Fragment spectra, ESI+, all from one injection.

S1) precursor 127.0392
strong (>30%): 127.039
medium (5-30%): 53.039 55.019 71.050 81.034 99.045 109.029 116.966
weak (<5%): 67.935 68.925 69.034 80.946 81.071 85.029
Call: The ion is C6H7O3+. Confidence 1.00. RT 1.3 min.
Peak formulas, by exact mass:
  127.039 precursor
  109.029 C6H5O2+
  99.045 C5H7O2+
  85.029 C4H5O2+
  81.034 C5H5O+
  71.050 C4H7O+
  69.034 C4H5O+
  55.019 C3H3O+
  53.039 C4H5+

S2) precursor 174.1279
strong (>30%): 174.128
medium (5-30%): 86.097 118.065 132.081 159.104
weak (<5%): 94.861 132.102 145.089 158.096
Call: The ion is C12H16N+. Confidence 1.00. RT 1.7 min.
Peak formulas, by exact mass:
  174.128 precursor
  159.104 C11H13N+•
  158.096 C11H12N+
  145.089 C10H11N+•
  132.081 C9H10N+
  118.065 C8H8N+
  86.097 C5H12N+
Possible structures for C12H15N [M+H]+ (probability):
  2,2,4-Trimethyl-1,2-dihydroquinoline, CC1=CC(C)(C)Nc2ccccc21 (35%)
  not listed (65%)

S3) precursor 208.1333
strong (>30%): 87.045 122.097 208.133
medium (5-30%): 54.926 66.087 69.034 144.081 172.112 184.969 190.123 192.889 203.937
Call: The ion is C12H18NO2+. Confidence 1.00. RT 1.9 min.
Peak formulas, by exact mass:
  208.133 precursor
  190.123 C12H16NO+
  172.112 C12H14N+
  144.081 C10H10N+
  122.097 C8H12N+
  87.045 C4H7O2+
  69.034 C4H5O+

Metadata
Listed for the study as a whole: Botrytis cinerea, Bacillus subtilis
Mass spectrometer: Q Exactive HF
Method: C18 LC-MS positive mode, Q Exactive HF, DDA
Title: Botrytis-Bacillus - Interaction
Tags: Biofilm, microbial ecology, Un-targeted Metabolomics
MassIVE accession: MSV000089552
